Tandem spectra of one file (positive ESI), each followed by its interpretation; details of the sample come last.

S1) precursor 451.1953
225.1126 15 C12H17O4+
209.0814 20 C11H13O4+
195.0656 38 C10H11O4+
193.0862 100 C11H13O3+
191.0704 20 C11H11O3+
179.0702 9 C10H11O3+
177.0549 92 C10H9O3+
167.0704 11 C9H11O3+
165.0927 4 C10H13O2+
165.0549 74 C9H9O3+
161.0599 74 C10H9O2+
159.0445 6 C10H7O2+
151.0392 43 C8H7O3+
149.0599 21 C9H9O2+
139.0754 9 C8H11O2+
133.0651 39 C9H9O+
123.0804 9 C8H11O+
123.0446 6 C7H7O2+
121.0650 10 C8H9O+
109.0653 9 C7H9O+
109.0289 63 C6H5O2+
107.0500 10 C7H7O+
105.0704 13 C8H9+
95.0498 11 C6H7O+
93.0706 11 C7H9+
79.0550 13 C6H7+
Identity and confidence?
Ion formula C23H31O9+; adduct and structure open. RT 328 s.

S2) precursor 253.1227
253.1226 55 C17H17O2+ (precursor)
235.1120 100 C17H15O+ (H2O lost)
220.0885 5
207.0807 12 C15H11O+ (C2H6O lost)
175.0757 91 C11H11O2+ (C6H6 lost)
105.0340 6 C7H5O+
Best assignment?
Ion C17H17O2+, likely [M+H]+ of C17H16O2; structure open. RT 329 s.

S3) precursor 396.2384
347.1856 100 C20H27O5+ (CH7NO lost)
319.1915 9 C19H27O4+ (C2H7NO2 lost)
305.1752 19 C18H25O4+ (C3H9NO2 lost)
301.1801 24 C19H25O3+ (C2H9NO3 lost)
293.1757 4 C17H25O4+
273.1856 6 C18H25O2+
247.1704 4 C16H23O2+
245.1547 4 C16H21O2+
195.1020 5 C11H15O3+
149.0965 5 C10H13O+
What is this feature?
Ion formula C21H34NO6+; adduct and structure open. RT 330 s.

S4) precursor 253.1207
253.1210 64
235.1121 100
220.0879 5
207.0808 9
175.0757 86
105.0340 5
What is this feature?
No annotation. RT 330 s.

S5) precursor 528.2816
311.1240 8
225.1121 27 C12H17O4+
215.1060 6
212.1525 6
209.0805 32
195.0654 38 C10H11O4+
193.0862 100 C11H13O3+
191.0706 26 C11H11O3+
179.0706 13 C10H11O3+
177.0547 69 C10H9O3+
175.0791 6
173.1338 7 C13H17+
167.0713 10 C9H11O3+
165.0547 60 C9H9O3+
164.9142 5
161.0601 44 C10H9O2+
151.0396 31 C8H7O3+
149.0602 10 C9H9O2+
139.0750 9 C8H11O2+
133.1017 6 C10H13+
133.0649 19 C9H9O+
125.0604 7 C7H9O2+
109.0654 8 C7H9O+
109.0288 23 C6H5O2+
105.0705 15 C8H9+
95.0858 5 C7H11+
93.0705 10 C7H9+
79.0550 13 C6H7+
Best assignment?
Ion C26H42NO10+, likely [M+NH4]+ of C26H38O10; structure open. RT 331 s.

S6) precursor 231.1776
231.1779 100 C13H27OS+ (precursor)
213.1271 4
203.1436 2
189.1134 2
189.0913 2
185.1325 5
185.0954 2
175.1136 2
175.0754 2
171.1178 3
157.1022 3
156.0936 1
147.0826 3
147.0652 2
143.0862 3
133.0681 2 C6H13OS+ (C7H14 lost)
129.0732 2 C7H13S+
129.0549 4
123.1172 3 C9H15+
119.0859 3
115.0579 4 C6H11S+
111.1171 5 C8H15+
111.0445 5
109.1016 3 C8H13+
105.0375 2 C4H9OS+
101.0602 4
101.0426 2 C5H9S+
97.1018 12 C7H13+
95.0863 7 C7H11+
91.0217 3 C3H7OS+
87.0268 2 C4H7S+
85.1015 2 C6H13+
83.0862 10 C6H11+
81.0704 4 C6H9+
79.0549 1 C6H7+
77.0063 7 C2H5OS+
Which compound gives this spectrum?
Ion C13H27OS+, likely [M+H]+ of C13H26OS; structure open. RT 334 s.

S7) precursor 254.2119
254.2117 100 C15H28NO2+ (precursor)
236.2012 19 C15H26NO+ (H2O lost)
226.2171 9 C14H28NO+ (CO lost)
218.1907 9 C15H24N+ (2 H2O lost)
209.1903 7 C14H25O+ (CH3NO lost)
208.2063 53 C14H26N+ (CH2O2 lost)
201.1645 6 C15H21+ (2 H2O + NH3 lost)
191.1795 17 C14H23+ (CH5NO2 lost)
166.1591 10 C11H20N+ (C4H8O2 lost)
161.1322 3 C12H17+ (C3H11NO2 lost)
156.0113 3
152.1433 23 C10H18N+
149.1324 8 C11H17+
145.1006 4
138.1278 16 C9H16N+
135.1170 19 C10H15+
125.0964 5 C8H13O+
124.1124 9 C8H14N+
123.1171 4 C9H15+
121.1013 16 C9H13+
120.0892 3
119.0859 5 C9H11+
111.0808 7 C7H11O+
110.0973 6 C7H12N+
109.1017 29 C8H13+
107.0858 9 C8H11+
100.0758 4 C5H10NO+
97.1019 13 C7H13+
97.0657 6 C6H9O+
96.0811 3 C6H10N+
95.0861 39 C7H11+
93.0704 14 C7H9+
85.1018 7 C6H13+
83.0863 15 C6H11+
81.0706 26 C6H9+
79.0550 5 C6H7+
What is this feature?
Ion formula C15H28NO2+; adduct and structure open. RT 336 s.

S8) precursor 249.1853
249.1852 100 C16H25O2+ (precursor)
231.1743 24 C16H23O+ (H2O lost)
221.1904 9 C15H25O+ (CO lost)
217.1590 4 C15H21O+ (CH4O lost)
213.1642 34 C16H21+ (2 H2O lost)
207.1751 9 C14H23O+ (C2H2O lost)
207.1393 3 C13H19O2+ (C3H6 lost)
203.1797 15 C15H23+ (CH2O2 lost)
189.1642 11 C14H21+ (C2H4O2 lost)
189.1275 4 C13H17O+ (C3H8O lost)
185.1324 4 C14H17+ (C2H8O2 lost)
177.1637 7 C13H21+ (C3H4O2 lost)
173.1328 13 C13H17+ (C3H8O2 lost)
171.1171 8 C13H15+ (C3H10O2 lost)
165.1278 7 C11H17O+ (C5H8O lost)
163.1481 14 C12H19+ (C4H6O2 lost)
161.1328 9 C12H17+ (C4H8O2 lost)
161.0961 4 C11H13O+ (C5H12O lost)
159.1172 3 C12H15+ (C4H10O2 lost)
157.1013 5
151.1123 3 C10H15O+ (C6H10O lost)
149.1327 3 C11H17+
147.1169 12 C11H15+
145.1013 4 C11H13+
135.1172 4 C10H15+
133.1015 16 C10H13+
131.0859 4 C10H11+
123.1169 3 C9H15+
121.1016 9 C9H13+
119.0859 5 C9H11+
109.1016 5 C8H13+
107.0861 10 C8H11+
105.0702 5 C8H9+
95.0862 6 C7H11+
93.0704 4 C7H9+
81.0708 6 C6H9+
Best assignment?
Ion formula C16H25O2+; adduct and structure open. RT 339 s.

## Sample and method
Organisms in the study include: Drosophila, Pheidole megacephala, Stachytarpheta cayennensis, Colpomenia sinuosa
Instrument: Q Exactive
Latitude and longitude as deposited: 21.59 N, 157.96 W
Extract: methanol (100%)
Method: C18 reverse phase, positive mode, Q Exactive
Material: seawater dissolved organic matter
Title: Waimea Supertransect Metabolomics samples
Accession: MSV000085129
